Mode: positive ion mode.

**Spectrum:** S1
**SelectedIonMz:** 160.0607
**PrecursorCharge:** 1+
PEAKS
82.0290	3%
83.0129	2%
85.0286	2%
86.0602	2%
87.0442	1%
96.0445	5% <C5H6NO+>
98.0603	1%
100.0394	49% <C4H6NO2+>
100.0759	1%
103.0390	5% <C4H7O3+>
111.0442	1%
113.9639	5%
114.0552	6% <C5H8NO2+>
114.0915	3%
118.0500	100% <C4H8NO3+>
131.9742	2%
142.0500	32% <C6H8NO3+>
142.0864	2%
160.0608	9% <C6H10NO4+ precursor>
-> Ion C6H10NO4+, likely [M+H]+ of C6H9NO4; structure open. Confidence 0.89. Retention time: 53 s.

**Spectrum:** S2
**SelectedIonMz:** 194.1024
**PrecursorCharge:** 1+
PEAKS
75.0444	3%
81.0337	13% <C5H5O+>
83.0493	3%
85.0286	63% <C4H5O2+>
85.0650	3%
87.0443	7% <C4H7O2+>
88.0217	39%
95.0493	2%
96.0446	2%
97.0285	29% <C5H5O2+>
99.0442	75% <C5H7O2+>
100.0395	2%
101.0234	34% <C4H5O3+>
101.0598	6% <C5H9O2+>
103.0393	2%
109.0285	6% <C6H5O2+>
111.0441	6% <C6H7O2+>
113.0597	11% <C6H9O2+>
115.0391	8% <C5H7O3+>
117.0550	2%
127.0391	100% <C6H7O3+>
129.0547	22% <C6H9O3+>
130.0498	2%
135.0441	4%
136.0759	2%
141.0547	12% <C7H9O3+>
145.0497	25% <C6H9O4+>
148.0759	2%
150.0913	2%
159.0654	25% <C7H11O4+>
162.0761	2%
166.0862	2%
176.0696	3%
176.1069	10%
177.0768	7% <C7H13O5+>
194.1027	27% <C7H16NO5+ precursor>
-> Ion C7H16NO5+, likely [M+NH4]+ of C7H12O5; structure open. Confidence 0.97. Retention time: 54 s.

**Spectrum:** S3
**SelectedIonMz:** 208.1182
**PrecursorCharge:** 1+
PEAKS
75.0443	6% <C3H7O2+>
81.0337	29% <C5H5O+>
83.0494	11% <C5H7O+>
85.0286	28% <C4H5O2+>
85.0651	7% <C5H9O+>
86.0600	4%
87.0442	11% <C4H7O2+>
95.0492	16% <C6H7O+>
97.0285	30% <C5H5O2+>
97.0648	6% <C6H9O+>
98.0600	5%
99.0441	100% <C5H7O2+>
99.0804	5% <C6H11O+>
101.0230	3%
101.0597	10% <C5H9O2+>
109.0287	6% <C6H5O2+>
111.0442	35% <C6H7O2+>
113.0598	26% <C6H9O2+>
115.0392	10% <C5H7O3+>
123.0438	5% <C7H7O2+>
127.0390	28% <C6H7O3+>
127.0754	22% <C7H11O2+>
129.0547	13% <C6H9O3+>
141.0547	32% <C7H9O3+>
143.0704	10% <C7H11O3+>
155.0703	9% <C8H11O3+>
159.0653	30% <C7H11O4+>
162.0912	9%
164.1066	4%
173.0810	45% <C8H13O4+>
176.1071	4%
190.0499	4%
190.0862	21%
190.1058	3%
190.1225	26%
191.0931	11%
-> Composition C8H18NO5+; not identified further. Confidence 1.00. Retention time: 55 s.

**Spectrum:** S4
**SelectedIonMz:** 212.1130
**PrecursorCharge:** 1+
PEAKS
85.0286	100% <C4H5O2+>
87.0442	7% <C4H7O2+>
89.0598	97% <C4H9O2+>
97.0286	15% <C5H5O2+>
98.0603	5%
99.0442	20% <C5H7O2+>
107.0704	5% <C4H11O3+>
108.0811	6%
109.0651	6%
110.0602	7%
124.0760	7%
126.0915	46%
127.0391	83% <C6H7O3+>
127.0866	14%
133.0861	44% <C6H13O3+>
136.0759	5%
138.0552	8%
138.0917	5%
145.0497	54% <C6H9O4+>
150.0551	6%
151.0968	7% <C6H15O4+>
152.0706	11%
153.0651	8%
159.0655	6% <C7H11O4+>
163.0604	7% <C6H11O5+>
166.0497	5%
166.0864	12%
176.0704	6%
177.1121	8%
180.0883	10%
194.0446	15%
194.0805	24%
194.1180	8%
194.1541	7%
195.0767	6%
195.1230	72%
-> Ion C7H18NO6+, likely [M+NH4]+ of C7H14O6; structure open. Confidence 0.96. Retention time: 55 s.
Chance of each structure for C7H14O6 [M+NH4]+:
Methyl beta-galactoside, COC1OC(CO)C(O)C(O)C1O, p=0.12
1-(5-hydroxy-4-methoxy-1,3-dioxan-2-yl)ethane-1,2-diol, COC1OC(C(O)CO)OCC1O, p=0.06
something else, p=0.82

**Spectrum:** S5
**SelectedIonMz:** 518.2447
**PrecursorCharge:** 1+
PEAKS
75.0443	3%
81.0338	35% <C5H5O+>
83.0495	3%
85.0286	11% <C4H5O2+>
87.0442	100% <C4H7O2+>
95.0494	3%
97.0285	30% <C5H5O2+>
99.0441	11% <C5H7O2+>
101.0600	5% <C5H9O2+>
109.0285	62% <C6H5O2+>
111.0442	34% <C6H7O2+>
113.0598	10% <C6H9O2+>
115.0390	9% <C5H7O3+>
117.0546	6% <C5H9O3+>
123.0439	2%
125.0598	3%
127.0391	12% <C6H7O3+>
129.0546	13% <C6H9O3+>
139.0395	3%
141.0548	22% <C7H9O3+>
143.0708	3%
147.0447	2%
147.0653	6% <C6H11O4+>
159.0654	7% <C7H11O4+>
163.0602	5% <C6H11O5+>
165.0547	3%
177.0760	3%
191.0912	3%
201.0763	4% <C9H13O5+>
209.1022	27% <C8H17O6+>
211.0598	8% <C10H11O5+>
225.0760	12% <C11H13O5+>
243.0863	8% <C11H15O6+>
261.0968	6% <C11H17O7+>
355.1607	3%
518.2434	3% <C20H40NO14+ precursor>
-> Ion C20H40NO14+, likely [M+NH4]+ of C20H36O14; structure open. Likely class: Organooxygen compounds. Confidence 0.98. Retention time: 60 s.

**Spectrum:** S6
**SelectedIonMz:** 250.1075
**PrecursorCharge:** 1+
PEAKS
95.0491	1% <C6H7O+>
98.0602	2% <C5H8NO+>
99.0441	1% <C5H7O2+>
111.0442	3% <C6H7O2+>
113.0595	2% <C6H9O2+>
123.0755	2%
124.0756	2% <C7H10NO+>
126.0553	3% <C6H8NO2+>
138.0551	1% <C7H8NO2+>
140.0708	3% <C7H10NO2+>
141.0545	2% <C7H9O3+>
146.0964	1% <C10H12N+>
150.0553	1% <C8H8NO2+>
162.0914	1% <C10H12NO+>
168.0655	1% <C8H10NO3+>
172.0974	1%
176.0706	1% <C10H10NO2+>
186.0915	1% <C12H12NO+>
188.1067	2% <C12H14NO+>
190.0867	1% <C11H12NO2+>
190.1232	1%
197.0810	2% <C10H13O4+>
200.0923	2% <C9H14NO4+>
204.1021	6% <C12H14NO2+>
204.9685	1%
205.0963	2%
206.1171	4% <C12H16NO2+>
214.0867	1% <C13H12NO2+>
215.0929	1%
218.1018	3%
222.1113	2%
232.0970	14% <C13H14NO3+>
232.1168	3%
232.1368	4%
233.0927	1%
250.1077	100% <C13H16NO4+ precursor>
-> Composition C13H16NO4+; not identified further. Confidence 0.99. Retention time: 69 s.

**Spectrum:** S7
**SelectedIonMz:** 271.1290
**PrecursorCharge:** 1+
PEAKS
83.0495	5% <C5H7O+>
98.0600	8% <C5H8NO+>
102.0550	5% <C4H8NO2+>
109.0651	7% <C7H9O+>
110.0600	9% <C6H8NO+>
124.0759	12% <C7H10NO+>
125.0600	5% <C7H9O2+>
125.0711	11% <C6H9N2O+>
126.0552	14% <C6H8NO2+>
126.0917	7% <C7H12NO+>
127.0950	5%
128.0704	8% <C6H10NO2+>
137.0600	5% <C8H9O2+>
140.0706	6% <C7H10NO2+>
151.0869	6% <C8H11N2O+>
152.0708	22% <C8H10NO2+>
153.0546	10% <C8H9O3+>
166.0861	13% <C9H12NO2+>
167.0817	100% <C8H11N2O2+>
168.0656	7% <C8H10NO3+>
170.0813	8% <C8H12NO3+>
180.0656	5% <C9H10NO3+>
194.0813	14% <C10H12NO3+>
208.0968	7% <C11H14NO3+>
209.0927	18% <C10H13N2O3+>
211.1083	21% <C10H15N2O3+>
212.0920	12% <C10H14NO4+>
225.0876	7% <C10H13N2O4+>
225.1239	8% <C11H17N2O3+>
229.1187	12% <C10H17N2O4+>
235.1098	8%
253.0809	10%
253.1190	35% <C12H17N2O4+>
253.1573	5%
254.1000	18%
271.1307	86% <C12H19N2O5+ precursor>
-> Composition C12H19N2O5+; not identified further. Confidence 0.97. Retention time: 70 s.

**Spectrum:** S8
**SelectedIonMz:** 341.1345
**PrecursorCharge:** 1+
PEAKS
98.0600	4% <C5H8NO+>
110.0601	5% <C6H8NO+>
111.0441	5% <C6H7O2+>
124.0757	4% <C7H10NO+>
140.0709	4% <C7H10NO2+>
152.0708	5% <C8H10NO2+>
209.0932	4% <C10H13N2O3+>
233.0927	4% <C12H13N2O3+>
234.0765	3% <C12H12NO4+>
234.1132	5% <C13H16NO3+>
249.0872	4% <C12H13N2O4+>
250.1069	4% <C13H16NO4+>
259.1046	4%
260.0922	7% <C14H14NO4+>
261.1234	3% <C14H17N2O3+>
262.1075	4% <C14H16NO4+>
263.1017	5%
267.0988	5%
277.0784	4%
277.1175	10%
278.1032	9% <C14H16NO5+>
279.0979	4% <C13H15N2O5+>
279.1349	5% <C14H19N2O4+>
281.1135	4% <C13H17N2O5+>
287.1025	6% <C15H15N2O4+>
295.0926	7% <C13H15N2O6+>
295.1295	10% <C14H19N2O5+>
296.1165	4%
305.0766	4%
305.1128	21% <C15H17N2O5+>
306.0988	14%
323.0871	16%
323.1240	47% <C15H19N2O6+>
323.1624	5%
324.1060	20%
341.1355	100% <C15H21N2O7+ precursor>
-> Composition C15H21N2O7+; not identified further. Confidence 0.99. Retention time: 72 s.

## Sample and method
Source given for the study: environmental samples
Mass spectrometer: Q Exactive
Sample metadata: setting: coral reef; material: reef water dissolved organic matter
Project: Moorea2021 Diel PearlJam Recharge
